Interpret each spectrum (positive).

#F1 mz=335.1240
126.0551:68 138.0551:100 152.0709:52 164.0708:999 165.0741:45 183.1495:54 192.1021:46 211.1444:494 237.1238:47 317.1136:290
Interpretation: Best ion formula, uncertain: C16H19N2O6+. Retention time: 3.3 min.
Annotated peaks: 138.0551: C7H8NO2+ (loss of C9H11NO4); 152.0709: C8H10NO2+ (loss of C8H9NO4); 164.0708: C9H10NO2+ (loss of C7H9NO4); 192.1021: C11H14NO2+ (loss of C5H5NO4); 237.1238: C12H17N2O3+ (loss of C4H2O3); 317.1136: C16H17N2O5+ (loss of H2O)

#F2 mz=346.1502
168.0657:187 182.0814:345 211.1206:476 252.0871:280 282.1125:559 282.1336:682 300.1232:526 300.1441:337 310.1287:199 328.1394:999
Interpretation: Ion C15H24NO8+, likely [M+H]+ of C15H23NO8; structure open. Likely class: Carboxylic acids and derivatives. Retention time: 3.3 min.
Annotated peaks: 168.0657: C8H10NO3+ (loss of C7H14O5); 182.0814: C9H12NO3+ (loss of C6H12O5); 211.1206: C11H17NO3+•; 252.0871: C12H14NO5+ (loss of C3H10O3); 282.1336: C14H20NO5+ (loss of CH2O2 + H2O); 300.1441: C14H22NO6+ (loss of CH2O2); 310.1287: C15H20NO6+ (loss of 2 H2O); 328.1394: C15H22NO7+ (loss of H2O)

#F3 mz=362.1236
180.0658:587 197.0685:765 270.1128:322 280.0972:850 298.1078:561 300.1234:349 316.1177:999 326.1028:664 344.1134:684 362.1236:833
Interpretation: Ion C18H20NO7+, likely [M+H]+ of C18H19NO7; structure open. Retention time: 3.3 min.
Annotated peaks: 180.0658: C9H10NO3+ (loss of C9H10O4); 197.0685: C9H11NO4+•; 270.1128: C16H16NO3+ (loss of C2H4O4); 280.0972: C17H14NO3+ (loss of CH6O4); 298.1078: C17H16NO4+ (loss of CH2O2 + H2O); 300.1234: C17H18NO4+ (loss of CH2O3); 316.1177: C17H18NO5+ (loss of CH2O2); 326.1028: C18H16NO5+ (loss of 2 H2O); 344.1134: C18H18NO6+ (loss of H2O); 362.1236: C18H20NO7+ (precursor)

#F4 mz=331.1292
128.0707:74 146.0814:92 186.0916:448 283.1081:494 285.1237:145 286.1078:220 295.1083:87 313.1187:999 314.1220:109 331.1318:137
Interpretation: Ion C17H19N2O5+, likely [M+H]+ of C17H18N2O5; structure open. Retention time: 3.4 min.
Annotated peaks: 128.0707: C6H10NO2+; 146.0814: C6H12NO3+ (loss of C11H7NO2); 186.0916: C12H12NO+ (loss of C5H7NO4); 283.1081: C16H15N2O3+ (loss of CH4O2); 285.1237: C16H17N2O3+ (loss of CH2O2); 286.1078: C16H16NO4+ (loss of CH3NO); 295.1083: C17H15N2O3+ (loss of 2 H2O); 313.1187: C17H17N2O4+ (loss of H2O); 331.1318: C17H19N2O5+ (precursor)

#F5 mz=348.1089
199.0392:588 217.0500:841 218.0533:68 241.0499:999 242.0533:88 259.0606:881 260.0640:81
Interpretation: No annotation. Retention time: 3.4 min.

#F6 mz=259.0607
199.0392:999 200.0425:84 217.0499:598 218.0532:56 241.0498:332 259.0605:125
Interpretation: Ion formula C14H11O5+; adduct and structure open. Co-elutes with F5, which gives this ion as a fragment: possibly formed in the source. Retention time: 3.4 min.
Annotated peaks: 199.0392: C12H7O3+ (loss of C2H4O2); 217.0499: C12H9O4+ (loss of C2H2O); 241.0498: C14H9O4+ (loss of H2O); 259.0605: C14H11O5+ (precursor)

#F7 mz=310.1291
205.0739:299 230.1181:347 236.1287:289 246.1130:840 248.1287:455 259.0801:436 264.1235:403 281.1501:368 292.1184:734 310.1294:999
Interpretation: Ion formula C15H20NO6+; adduct and structure open. Retention time: 3.4 min.
Annotated peaks: 205.0739: C11H11NO3+•; 230.1181: C14H16NO2+ (loss of CH4O4); 236.1287: C13H18NO3+ (loss of C2H2O3); 246.1130: C14H16NO3+ (loss of CH2O2 + H2O); 248.1287: C14H18NO3+ (loss of CH2O3); 264.1235: C14H18NO4+ (loss of CH2O2); 292.1184: C15H18NO5+ (loss of H2O); 310.1294: C15H20NO6+ (precursor)

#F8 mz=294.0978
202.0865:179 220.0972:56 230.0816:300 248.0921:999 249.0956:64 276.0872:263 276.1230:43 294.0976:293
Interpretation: Ion C14H16NO6+, likely [M+H]+ of C14H15NO6; structure open. Retention time: 3.4 min.
Annotated peaks: 202.0865: C12H12NO2+ (loss of C2H4O4); 220.0972: C12H14NO3+ (loss of C2H2O3); 230.0816: C13H12NO3+ (loss of CH2O2 + H2O); 248.0921: C13H14NO4+ (loss of CH2O2); 276.0872: C14H14NO5+ (loss of H2O); 294.0976: C14H16NO6+ (precursor)

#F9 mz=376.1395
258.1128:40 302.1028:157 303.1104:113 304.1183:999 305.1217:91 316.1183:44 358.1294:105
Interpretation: Best ion formula, uncertain: C19H22NO7+. Retention time: 3.4 min.
Annotated peaks: 258.1128: C15H16NO3+ (loss of C4H6O4); 302.1028: C16H16NO5+ (loss of C3H6O2); 303.1104: C16H17NO5+•; 304.1183: C16H18NO5+ (loss of C3H4O2); 316.1183: C17H18NO5+ (loss of C2H4O2); 358.1294: C19H20NO6+ (loss of H2O)

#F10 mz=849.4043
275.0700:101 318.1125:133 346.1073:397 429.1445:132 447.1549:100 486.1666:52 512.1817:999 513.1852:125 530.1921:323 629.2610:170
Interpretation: Unknown. Retention time: 3.4 min.

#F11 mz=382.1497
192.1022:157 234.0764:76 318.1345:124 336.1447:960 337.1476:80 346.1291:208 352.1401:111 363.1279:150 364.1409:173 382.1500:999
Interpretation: Ion C18H24NO8+, likely [M+H]+ of C18H23NO8; structure open. Retention time: 3.5 min.
Annotated peaks: 192.1022: C11H14NO2+ (loss of C7H10O6); 234.0764: C12H12NO4+ (loss of C6H12O4); 318.1345: C17H20NO5+ (loss of CH2O2 + H2O); 336.1447: C17H22NO6+ (loss of CH2O2); 346.1291: C18H20NO6+ (loss of 2 H2O); 352.1401: C17H22NO7+ (loss of CH2O); 382.1500: C18H24NO8+ (precursor)

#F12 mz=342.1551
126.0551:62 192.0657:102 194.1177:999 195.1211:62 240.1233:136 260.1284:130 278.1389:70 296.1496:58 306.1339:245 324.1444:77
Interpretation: Ion C16H24NO7+, likely [M+H]+ of C16H23NO7; structure open. Retention time: 3.5 min.
Annotated peaks: 192.0657: C10H10NO3+ (loss of C6H14O4); 194.1177: C11H16NO2+ (loss of C5H8O5); 240.1233: C12H18NO4+ (loss of C4H6O3); 260.1284: C15H18NO3+ (loss of CH6O4); 278.1389: C15H20NO4+ (loss of CH2O2 + H2O); 296.1496: C15H22NO5+ (loss of CH2O2); 306.1339: C16H20NO5+ (loss of 2 H2O); 324.1444: C16H22NO6+ (loss of H2O)

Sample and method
Sample origin: Herbiconiux sp. YR403
Instrument: Q Exactive
Method: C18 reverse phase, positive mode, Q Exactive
Extract: methanol-water (1:1)
Material: culture supernatant
Strain: Herbiconiux sp. YR403
Medium: R2A
Study: Populus trees 153 microbial isolates
Tags: Populus tree, Plant-microbiome
